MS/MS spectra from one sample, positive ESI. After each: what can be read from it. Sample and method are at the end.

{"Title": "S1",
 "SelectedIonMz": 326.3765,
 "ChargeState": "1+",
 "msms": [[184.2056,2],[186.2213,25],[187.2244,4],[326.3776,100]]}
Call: Didecyl-dimethylammonium, CCCCCCCCCC[N+](C)(C)CCCCCCCCCC or a close isomer (C22H48N, [M]+). Class: Organonitrogen compounds. (p = 0.96). RT = 13.4 min.
Fragment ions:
- 184.2056: C12H26N+
- 186.2213: C12H28N+
- 326.3776: C22H48N+ (precursor)
Possible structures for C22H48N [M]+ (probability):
- Didecyl-dimethylammonium, CCCCCCCCCC[N+](C)(C)CCCCCCCCCC 0.96
- other 0.04

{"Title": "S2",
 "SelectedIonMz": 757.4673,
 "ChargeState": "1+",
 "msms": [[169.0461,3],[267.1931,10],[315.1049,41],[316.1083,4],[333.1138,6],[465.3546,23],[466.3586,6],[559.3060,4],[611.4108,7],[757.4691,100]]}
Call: Ion C38H70NaO13+, likely [M+Na]+ of C38H70O13; structure open. Class: Fatty Acyls. (p = 0.99). RT = 15.9 min.
Fragment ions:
- 169.0461: C6H10NaO4+
- 315.1049: C12H20NaO8+
- 333.1138: C12H22NaO9+
- 559.3060: C26H48NaO11+
- 611.4108: C32H60NaO9+
- 757.4691: C38H70NaO13+ (precursor)
Possible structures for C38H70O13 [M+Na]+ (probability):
- CCCCCCCCCCCC(CC(=O)OC(CCCCCCCCC)CC(=O)O)OC1OC(C)C(O)C(O)C1OC1OC(C)C(O)C(O)C1O (in silico) 0.21
- other 0.79

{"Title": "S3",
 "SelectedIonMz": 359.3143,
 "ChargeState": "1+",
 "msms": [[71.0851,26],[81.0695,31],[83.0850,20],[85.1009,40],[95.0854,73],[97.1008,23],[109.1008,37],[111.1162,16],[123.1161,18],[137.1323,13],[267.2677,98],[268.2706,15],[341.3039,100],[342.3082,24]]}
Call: Lipid MG 18:0 (C21H42O4, [M+H]+), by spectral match. Branching and the place of the chain on the backbone are not determined. Belongs to monoacylglycerol. RT = 16.2 min.
Fragment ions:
- 71.0851: C5H11+
- 81.0695: C6H9+
- 83.0850: C6H11+
- 85.1009: C6H13+
- 95.0854: C7H11+
- 97.1008: C7H13+
- 109.1008: C8H13+
- 111.1162: C8H15+
- 123.1161: C9H15+
- 137.1323: C10H17+
- 267.2677: C18H35O+
- 341.3039: C21H41O3+

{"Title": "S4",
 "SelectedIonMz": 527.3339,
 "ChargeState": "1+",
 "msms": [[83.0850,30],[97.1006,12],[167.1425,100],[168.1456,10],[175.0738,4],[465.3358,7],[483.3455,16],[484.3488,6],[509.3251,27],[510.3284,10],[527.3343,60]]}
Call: Ion formula C32H47O6+; adduct and structure open. (p = 0.94). RT = 15.6 min.
Fragment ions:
- 83.0850: C6H11+
- 97.1006: C7H13+
- 167.1425: C11H19O+
- 175.0738: C11H11O2+
- 465.3358: C31H45O3+
- 483.3455: C31H47O4+
- 509.3251: C32H45O5+
- 527.3343: C32H47O6+ (precursor)

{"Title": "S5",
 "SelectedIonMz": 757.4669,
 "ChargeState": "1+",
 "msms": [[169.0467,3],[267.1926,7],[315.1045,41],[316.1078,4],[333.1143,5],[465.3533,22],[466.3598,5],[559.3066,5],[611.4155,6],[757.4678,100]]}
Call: Ion C38H70NaO13+, likely [M+Na]+ of C38H70O13; structure open. Class: Fatty Acyls. (p = 0.99). RT = 15.9 min.
Fragment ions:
- 169.0467: C6H10NaO4+
- 267.1926: C14H28NaO3+
- 315.1045: C12H20NaO8+
- 333.1143: C12H22NaO9+
- 465.3533: C26H50NaO5+
- 559.3066: C26H48NaO11+
- 757.4678: C38H70NaO13+ (precursor)
Possible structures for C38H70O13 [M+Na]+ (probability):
- CCCCCCCCCCCC(CC(=O)OC(CCCCCCCCC)CC(=O)O)OC1OC(C)C(O)C(O)C1OC1OC(C)C(O)C(O)C1O (in silico) 0.21
- other 0.79

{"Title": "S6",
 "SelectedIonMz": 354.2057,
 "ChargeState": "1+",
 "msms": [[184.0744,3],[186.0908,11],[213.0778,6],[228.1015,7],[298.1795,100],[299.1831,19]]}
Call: Ion formula C22H28NO3+; adduct and structure open. (p = 0.94). RT = 14.0 min.
Fragment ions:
- 186.0908: C12H12NO+
- 228.1015: C14H14NO2+
- 298.1795: C19H24NO2+

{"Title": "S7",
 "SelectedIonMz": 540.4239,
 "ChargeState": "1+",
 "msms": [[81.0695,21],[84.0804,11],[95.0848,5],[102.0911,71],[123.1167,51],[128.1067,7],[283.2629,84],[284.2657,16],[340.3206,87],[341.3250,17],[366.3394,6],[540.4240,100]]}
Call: Ion formula C31H58NO6+; adduct and structure open. Class: Fatty Acyls. (p = 0.99). RT = 13.5 min.
Fragment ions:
- 81.0695: C6H9+
- 84.0804: C5H10N+
- 95.0848: C7H11+
- 102.0911: C5H12NO+
- 123.1167: C9H15+
- 128.1067: C7H14NO+
- 283.2629: C18H35O2+
- 340.3206: C21H42NO2+
- 540.4240: C31H58NO6+ (precursor)

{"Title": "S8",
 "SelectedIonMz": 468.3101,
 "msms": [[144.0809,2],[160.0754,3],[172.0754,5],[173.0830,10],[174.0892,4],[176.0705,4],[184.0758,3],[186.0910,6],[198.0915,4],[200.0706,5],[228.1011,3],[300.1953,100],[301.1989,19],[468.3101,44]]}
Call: No annotation. RT = 15.1 min

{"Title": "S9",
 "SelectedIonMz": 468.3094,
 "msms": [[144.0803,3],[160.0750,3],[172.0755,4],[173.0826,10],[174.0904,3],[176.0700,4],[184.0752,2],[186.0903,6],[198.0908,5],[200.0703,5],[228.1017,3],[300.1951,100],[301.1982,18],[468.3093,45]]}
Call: No annotation. RT = 15.1 min

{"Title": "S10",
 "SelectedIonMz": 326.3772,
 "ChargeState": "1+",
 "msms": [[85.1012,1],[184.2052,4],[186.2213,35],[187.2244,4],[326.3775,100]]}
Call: Didecyl-dimethylammonium, CCCCCCCCCC[N+](C)(C)CCCCCCCCCC or a close isomer (C22H48N, [M]+). Class: Organonitrogen compounds. (p = 0.96). RT = 13.5 min.
Fragment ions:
- 184.2052: C12H26N+
- 186.2213: C12H28N+
- 326.3775: C22H48N+ (precursor)
Possible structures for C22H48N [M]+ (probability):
- Didecyl-dimethylammonium, CCCCCCCCCC[N+](C)(C)CCCCCCCCCC 0.96
- other 0.04

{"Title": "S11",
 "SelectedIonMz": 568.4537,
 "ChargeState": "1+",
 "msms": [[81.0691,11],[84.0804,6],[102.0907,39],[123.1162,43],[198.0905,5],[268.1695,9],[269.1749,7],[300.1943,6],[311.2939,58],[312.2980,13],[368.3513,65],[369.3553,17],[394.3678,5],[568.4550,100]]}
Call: Ion C33H62NO6+, likely [M+H]+ of C33H61NO6; structure open. Class: Fatty Acyls. (p = 0.95). RT = 14.8 min.
Fragment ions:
- 81.0691: C6H9+
- 84.0804: C5H10N+
- 102.0907: C5H12NO+
- 123.1162: C9H15+
- 198.0905: C13H12NO+
- 268.1695: C18H22NO+
- 300.1943: C19H26NO2+
- 311.2939: C20H39O2+
- 368.3513: C23H46NO2+
- 394.3678: C25H48NO2+
- 568.4550: C33H62NO6+ (precursor)
Possible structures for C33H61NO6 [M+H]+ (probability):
- CCCCCCCCCCCCCCCCCC(=O)OCCN1C(C)(C)CC(OC(=O)CCC(=O)O)CC1(C)C (in silico) 0.22
- other 0.78

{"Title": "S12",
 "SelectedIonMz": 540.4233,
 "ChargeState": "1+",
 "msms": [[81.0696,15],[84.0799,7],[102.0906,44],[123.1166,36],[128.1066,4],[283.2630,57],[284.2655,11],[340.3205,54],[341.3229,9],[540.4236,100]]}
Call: Ion formula C31H58NO6+; adduct and structure open. Class: Fatty Acyls. (p = 0.99). RT = 13.5 min.
Fragment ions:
- 81.0696: C6H9+
- 84.0799: C5H10N+
- 102.0906: C5H12NO+
- 123.1166: C9H15+
- 128.1066: C7H14NO+
- 283.2630: C18H35O2+
- 340.3205: C21H42NO2+
- 540.4236: C31H58NO6+ (precursor)

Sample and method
Organism or sample type: Burkholderia thailandensis
Acquired on: impact II
Preparation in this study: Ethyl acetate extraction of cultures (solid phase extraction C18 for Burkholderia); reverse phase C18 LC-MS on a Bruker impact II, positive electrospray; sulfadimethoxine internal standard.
This injection: material: bacterial culture extract; extract: ethyl acetate (100%)
Keywords: microbeMAAST, Burkholderia, Virbrio
MassIVE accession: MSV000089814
